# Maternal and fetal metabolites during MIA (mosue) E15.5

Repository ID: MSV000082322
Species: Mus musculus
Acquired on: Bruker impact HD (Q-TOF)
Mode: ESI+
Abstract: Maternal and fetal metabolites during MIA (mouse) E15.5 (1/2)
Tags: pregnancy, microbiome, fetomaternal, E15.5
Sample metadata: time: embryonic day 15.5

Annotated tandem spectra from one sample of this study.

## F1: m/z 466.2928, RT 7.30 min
1. 325.272(100)
2. 466.291(40) C22H45NO7P+ (precursor)
3. 326.275(22)
4. 448.285(16)
5. 327.683(11)
6. 95.090(9)
7. 187.096(8) C9H15O4+
8. 464.375(8)
9. 326.043(7)
10. 110.979(7)
11. 123.116(7) C9H15+
12. 441.893(6)
13. 107.086(6) C8H11+
14. 98.982(6)
Interpretation: LPE 17:1, C22H44NO7P, [M+H]+; lysophosphatidylethanolamine by its class-specific fragments.

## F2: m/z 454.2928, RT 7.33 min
1. 313.275(100)
2. 454.291(22) C21H45NO7P+ (precursor)
3. 311.260(10)
4. 282.280(10)
5. 189.161(10)
6. 109.101(8) C8H13+
7. 315.277(8)
8. 321.290(7)
9. 148.944(7)
10. 225.167(7)
11. 417.342(6)
12. 440.289(6)
13. 436.266(6)
14. 119.089(6)
Interpretation: [M+H]+ of LPE 16:0, C21H44NO7P (rule-based lipid annotation).

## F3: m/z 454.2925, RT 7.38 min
1. 454.293(100) C21H45NO7P+ (precursor)
2. 313.273(96) C19H37O3+
3. 179.049(24)
4. 436.280(17) C21H43NO6P+
5. 314.279(15)
6. 393.237(11)
7. 282.282(8)
8. 162.024(7)
9. 95.084(7)
10. 315.278(7)
11. 123.119(6)
12. 76.022(5)
13. 180.052(5)
14. 437.280(5)
Interpretation: [M+H]+ of LPE 16:0, C21H44NO7P (rule-based lipid annotation).

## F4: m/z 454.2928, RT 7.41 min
1. 454.293(100) C21H45NO7P+ (precursor)
2. 313.273(100) C19H37O3+
3. 436.282(32) C21H43NO6P+
4. 314.275(16)
5. 282.278(7) C18H36NO+
6. 216.062(7) C5H15NO6P+
7. 393.243(5)
8. 437.286(4)
Interpretation: lysophosphatidylethanolamine; LPE 16:0; C21H44NO7P; [M+H]+.

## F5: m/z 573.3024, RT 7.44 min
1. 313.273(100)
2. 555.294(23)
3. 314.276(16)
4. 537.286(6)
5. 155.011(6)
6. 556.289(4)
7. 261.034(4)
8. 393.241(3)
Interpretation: Unassigned.

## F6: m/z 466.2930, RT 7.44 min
1. 325.273(100) C20H37O3+
2. 466.292(88) C22H45NO7P+ (precursor)
3. 326.277(23)
4. 448.279(18)
5. 189.128(6)
6. 294.281(6)
7. 449.286(5)
8. 216.063(5) C5H15NO6P+
9. 155.012(5)
10. 405.238(4) C20H38O6P+
11. 233.227(4)
12. 464.324(4)
13. 295.273(3)
14. 324.698(3)
Interpretation: lysophosphatidylethanolamine; LPE 17:1; C22H44NO7P; [M+H]+.

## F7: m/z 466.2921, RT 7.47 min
1. 466.289(100) C22H45NO7P+ (precursor)
2. 325.274(93) C20H37O3+
3. 448.279(46)
4. 326.278(15)
5. 205.156(11)
6. 405.232(10)
7. 175.149(8)
8. 294.275(8)
9. 161.138(7)
10. 406.242(7)
11. 464.326(7)
12. 431.187(7)
13. 158.067(7)
14. 98.984(7) H4O4P+
Interpretation: Lipid: LPE 17:1 (C22H44NO7P, [M+H]+).

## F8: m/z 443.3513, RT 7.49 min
1. 425.340(100) C29H45O2+
2. 249.185(56) C16H25O2+
3. 443.356(31) C29H47O3+ (precursor)
4. 177.165(30)
5. 133.102(29)
6. 426.343(27)
7. 149.133(21) C11H17+
8. 121.101(18) C9H13+
9. 231.174(17) C16H23O+
10. 407.332(17)
11. 175.149(16)
12. 203.182(15)
13. 189.163(14) C14H21+
14. 173.132(12) C13H17+
Interpretation: The ion is C29H47O3+. Confidence 1.00.

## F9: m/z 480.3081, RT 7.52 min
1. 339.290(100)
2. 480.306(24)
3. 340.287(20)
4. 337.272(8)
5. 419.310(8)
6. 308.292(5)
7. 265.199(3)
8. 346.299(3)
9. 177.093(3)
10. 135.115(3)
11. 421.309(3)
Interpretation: LPE 18:1, C23H46NO7P, [M+H]+; lysophosphatidylethanolamine by its class-specific fragments. The chain is known only by its carbons and double bonds.

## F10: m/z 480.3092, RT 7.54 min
1. 339.287(100)
2. 480.309(60) C23H47NO7P+ (precursor)
3. 340.297(16)
4. 325.271(6)
5. 149.133(6) C11H17+
6. 419.318(5)
7. 478.292(5)
8. 337.270(5)
9. 265.249(5)
10. 229.200(5)
11. 308.292(4)
12. 374.275(4)
13. 83.086(4)
14. 215.183(3)
Interpretation: [M+H]+ of LPE 18:1, C23H46NO7P (rule-based lipid annotation).

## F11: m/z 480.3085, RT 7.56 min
1. 480.312(100) C23H47NO7P+ (precursor)
2. 339.287(80)
3. 325.274(22)
4. 340.295(17)
5. 478.294(13)
6. 308.296(8)
7. 337.273(7) C21H37O3+
8. 462.304(7)
9. 123.120(6)
10. 436.314(6)
11. 310.302(5)
12. 191.184(5)
13. 411.000(4)
14. 149.102(4)
Interpretation: LPE 18:1, C23H46NO7P, [M+H]+; lysophosphatidylethanolamine by its class-specific fragments.

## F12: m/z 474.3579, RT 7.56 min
1. 457.329(100) C29H45O4+
2. 411.329(34)
3. 458.338(29) C29H46O4+•
4. 121.101(24) C9H13+
5. 189.166(22)
6. 149.096(18) C10H13O+
7. 421.309(15) C29H41O2+
8. 393.320(15)
9. 439.318(14)
10. 459.333(13)
11. 185.134(12)
12. 231.133(12)
13. 177.168(11)
14. 161.132(11) C12H17+
Interpretation: The ion is C29H48NO4+. Confidence 0.95.

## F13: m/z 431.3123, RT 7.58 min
1. 326.269(100) C19H36NO3+
2. 413.299(57) C22H41N2O5+
3. 106.049(50)
4. 431.316(22) C22H43N2O6+ (precursor)
5. 145.060(18) C5H9N2O3+
6. 163.073(15)
7. 414.307(12)
8. 395.293(12)
9. 327.273(11)
10. 308.256(10)
11. 149.135(10)
12. 251.236(10) C17H31O+
13. 280.260(10)
14. 298.272(10)
Interpretation: Likely formula C22H42N2O6 ([M+H]+, ion C22H43N2O6+). Likely class: Carboxylic acids and derivatives. Confidence 0.95.
Candidates for C22H42N2O6 [M+H]+, with the chance of each: N-3-hydroxy-13-methyl-hexadecanoyl glycyl-serine, CC(C)CCCCCCCCCCCC(O)CC(=O)NCC(=O)NC(CO)C(=O)O 0.46 | CCCCCCCCCCCCCCC(O)CC(=O)NCC(=O)NC(CO)C(=O)O (in silico) 0.04 | not listed 0.50

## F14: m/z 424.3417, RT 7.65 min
1. 424.341(100) C25H46NO4+ (precursor)
2. 85.028(43) C4H5O2+
3. 149.095(14) C10H13O+
4. 128.073(6)
5. 395.318(5)
6. 381.316(5)
7. 177.051(5)
8. 167.146(5)
9. 124.089(5)
10. 191.149(5)
11. 190.123(5)
12. 322.250(4) C20H34O3+•
13. 422.342(4)
14. 119.082(4)
Interpretation: The ion is C25H46NO4+. Likely class: Fatty Acyls. Confidence 0.91.

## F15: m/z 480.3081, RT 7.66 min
1. 480.309(100)
2. 339.289(77) C21H39O3+
3. 462.300(28)
4. 340.293(19)
5. 308.295(10) C20H38NO+
6. 463.303(8)
7. 419.251(6)
8. 83.086(3)
Interpretation: [M+H]+ of LPE 18:1, C23H46NO7P (rule-based lipid annotation).

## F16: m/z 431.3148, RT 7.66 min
1. 271.206(100) C19H27O+
2. 431.313(87) C27H43O4+ (precursor)
3. 253.195(37) C19H25+
4. 413.305(28) C27H41O3+
5. 157.101(16) C12H13+
6. 254.195(14)
7. 272.205(14)
8. 355.262(13) C24H35O2+
9. 159.116(11) C12H15+
10. 414.304(10)
11. 121.101(8) C9H13+
12. 149.097(7)
13. 107.086(6) C8H11+
14. 131.087(5)
Interpretation: Likely formula C27H42O4 ([M+H]+, ion C27H43O4+). Confidence 0.96.

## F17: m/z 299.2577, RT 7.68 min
1. 281.248(100) C18H33O2+
2. 263.236(73) C18H31O+
3. 283.240(71)
4. 245.227(65) C18H29+
5. 97.101(61) C7H13+
6. 95.085(53) C7H11+
7. 111.119(51)
8. 207.172(35)
9. 109.102(34) C8H13+
10. 125.135(33)
11. 151.114(30)
12. 165.127(26)
13. 81.069(25) C6H9+
14. 282.251(25)
Interpretation: The ion is C18H35O3+. Confidence 1.00.

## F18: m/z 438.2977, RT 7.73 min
1. 438.298(100) C21H45NO6P+ (precursor)
2. 266.285(37) C18H36N+
3. 284.294(7) C18H38NO+
4. 420.285(7)
5. 267.288(6)
6. 395.255(5) C19H40O6P+
7. 155.010(3) C3H8O5P+
8. 142.029(2)
9. 198.051(2)
10. 285.300(2)
11. 364.264(2)
12. 436.328(1)
13. 191.176(1)
14. 421.290(1)
Interpretation: Likely formula C21H44NO6P ([M+H]+, ion C21H45NO6P+). Confidence 0.93.

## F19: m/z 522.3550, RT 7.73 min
1. 184.073(100) C5H15NO4P+
2. 522.356(90) C26H53NO7P+ (precursor)
3. 104.107(25) C5H14NO+
4. 185.076(7)
5. 339.290(6) C21H39O3+
6. 124.999(5) C2H6O4P+
7. 258.109(4)
8. 504.340(3)
Interpretation: LPC 18:1, C26H52NO7P, [M+H]+; lysophosphatidylcholine by its class-specific fragments. The chain is known only by its carbons and double bonds.

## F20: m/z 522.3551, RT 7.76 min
1. 522.355(100) C26H53NO7P+ (precursor)
2. 184.073(44) C5H15NO4P+
3. 104.106(13) C5H14NO+
4. 125.000(5) C2H6O4P+
5. 504.345(4) C26H51NO6P+
6. 185.076(3)
7. 258.109(2) C8H21NO6P+
8. 86.096(2) C5H12N+
9. 505.351(1)
Interpretation: Fragments are those of a lysophosphatidylcholine. Mass fits LPC 18:1, C26H52NO7P, as [M+H]+.

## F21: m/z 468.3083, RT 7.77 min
1. 327.289(100) C20H39O3+
2. 468.308(52) C22H47NO7P+ (precursor)
3. 450.299(22) C22H45NO6P+
4. 328.292(14)
5. 296.302(6)
6. 198.050(5)
7. 216.056(5)
8. 271.268(5)
9. 466.210(5)
10. 173.077(5)
11. 407.251(4)
12. 408.755(4)
13. 402.277(4)
14. 255.984(4)
Interpretation: lysophosphatidylethanolamine; LPE 17:0; C22H46NO7P; [M+H]+.

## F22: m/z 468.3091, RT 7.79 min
1. 327.290(100) C20H39O3+
2. 468.306(99) C22H47NO7P+ (precursor)
3. 328.293(24)
4. 450.298(21) C22H45NO6P+
5. 296.301(14)
6. 81.071(10) C6H9+
7. 407.262(9)
8. 424.317(8) C21H47NO5P+
9. 329.294(8)
10. 451.307(7)
11. 137.132(6) C10H17+
12. 426.279(6)
13. 305.757(6)
14. 148.124(5)
Interpretation: [M+H]+ of LPE 17:0, C22H46NO7P (rule-based lipid annotation).

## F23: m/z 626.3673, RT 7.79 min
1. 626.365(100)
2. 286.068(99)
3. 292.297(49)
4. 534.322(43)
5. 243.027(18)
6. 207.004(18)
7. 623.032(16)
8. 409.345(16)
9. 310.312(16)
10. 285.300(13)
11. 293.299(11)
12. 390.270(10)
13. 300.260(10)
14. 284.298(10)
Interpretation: Unassigned.

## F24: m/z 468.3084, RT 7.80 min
1. 327.289(100) C20H39O3+
2. 468.308(76) C22H47NO7P+ (precursor)
3. 328.289(25)
4. 450.296(23) C22H45NO6P+
5. 216.068(8)
6. 296.290(7)
7. 451.318(6)
8. 453.294(6)
9. 297.299(5)
10. 155.010(5) C3H8O5P+
11. 329.308(4)
12. 189.124(4)
13. 113.138(4)
14. 359.206(4)
Interpretation: lysophosphatidylethanolamine; LPE 17:0; C22H46NO7P; [M+H]+.

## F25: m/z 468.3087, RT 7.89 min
1. 468.307(100) C22H47NO7P+ (precursor)
2. 327.289(94) C20H39O3+
3. 450.297(29) C22H45NO6P+
4. 328.294(17)
5. 407.254(10) C20H40O6P+
6. 296.296(9)
7. 451.300(7)
8. 466.325(6)
9. 216.064(4)
Interpretation: [M+H]+ of LPE 17:0, C22H46NO7P (rule-based lipid annotation).

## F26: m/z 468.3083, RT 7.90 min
1. 468.308(100) C22H47NO7P+ (precursor)
2. 327.289(91) C20H39O3+
3. 450.297(27) C22H45NO6P+
4. 328.290(14)
5. 296.294(9) C19H38NO+
6. 407.256(9) C20H40O6P+
7. 427.358(7)
8. 409.350(5)
9. 451.299(4)
10. 465.316(4)
11. 216.061(4)
12. 155.013(3)
Interpretation: lysophosphatidylethanolamine; LPE 17:0; C22H46NO7P; [M+H]+. The spectrum gives chain length, not branching or attachment site.

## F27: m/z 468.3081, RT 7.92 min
1. 468.308(100) C22H47NO7P+ (precursor)
2. 327.290(90) C20H39O3+
3. 427.354(34)
4. 450.295(32)
5. 409.351(16)
6. 328.292(15)
7. 296.296(15)
8. 465.322(14)
9. 313.276(12)
10. 155.010(12) C3H8O5P+
11. 293.304(9)
12. 428.360(8)
13. 201.163(7) C15H21+
14. 407.255(7) C20H40O6P+
Interpretation: Level 3: LPE 17:0 | C22H46NO7P | [M+H]+.

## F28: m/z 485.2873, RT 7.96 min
1. 313.273(100) C19H37O3+
2. 314.276(13)
3. 449.265(12) C22H42O7P+
4. 467.276(7)
5. 155.011(6) C3H8O5P+
Interpretation: [M+H]+ of LPG 16:0, C22H45O9P; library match, given at the level the spectrum supports.

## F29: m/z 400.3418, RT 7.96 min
1. 400.342(100) C23H46NO4+ (precursor)
2. 85.029(35) C4H5O2+
3. 341.264(8)
4. 239.235(5)
5. 283.257(4)
6. 342.268(4)
7. 97.102(4) C7H13+
8. 85.008(3)
9. 249.164(2)
10. 356.285(2)
11. 173.095(2) C12H13O+
12. 371.452(2)
13. 244.731(2)
14. 295.971(2)
Interpretation: The ion is C23H46NO4+. Likely class: Fatty Acyls. Confidence 1.00.

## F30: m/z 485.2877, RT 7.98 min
1. 313.274(100) C19H37O3+
2. 314.278(14)
3. 449.266(12) C22H42O7P+
4. 467.275(10)
5. 155.011(5)
6. 247.059(4)
Interpretation: C22H45O9P, seen as [M+H]+: LPG 16:0. Belongs to lysophosphatidylglycerol.

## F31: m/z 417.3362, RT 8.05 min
1. 399.324(100) C27H43O2+
2. 400.330(25)
3. 161.130(18)
4. 237.180(15)
5. 197.079(11)
6. 215.180(9) C16H23+
7. 203.179(9) C15H23+
8. 109.101(9) C8H13+
9. 257.227(9) C19H29+
10. 175.147(8) C13H19+
11. 243.211(8) C18H27+
12. 229.195(8) C17H25+
13. 317.246(7) C21H33O2+
14. 189.163(7) C14H21+
Interpretation: The ion is C27H45O3+. Likely class: Steroids and steroid derivatives. Confidence 1.00.

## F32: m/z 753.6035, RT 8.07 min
1. 359.294(100) C24H39O2+
2. 360.298(23)
3. 341.286(11)
4. 135.117(9) C10H15+
5. 195.139(7)
6. 149.134(7)
7. 263.200(7) C17H27O2+
8. 361.304(6)
9. 209.153(5) C13H21O2+
10. 177.161(5)
11. 163.148(5) C12H19+
12. 223.167(5)
13. 151.110(3)
14. 249.192(3)
Interpretation: Level 2: Lithocholic acid | C24H40O3 | [2M+H]+ | CC(CCC(=O)O)C1CCC2C3CCC4CC(O)CCC4(C)C3CCC12C. (Steroids and steroid derivatives)

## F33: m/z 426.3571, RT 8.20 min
1. 426.357(100) C25H48NO4+ (precursor)
2. 85.029(25) C4H5O2+
3. 144.102(7) C7H14NO2+
4. 203.146(5)
5. 309.282(5)
6. 367.279(5)
7. 121.100(5)
8. 119.084(4)
9. 161.135(4)
10. 231.172(3)
11. 107.086(3) C8H11+
12. 207.173(3) C14H23O+
13. 311.217(3)
14. 145.098(2)
Interpretation: The ion is C25H48NO4+. Likely class: Fatty Acyls. Confidence 0.93.
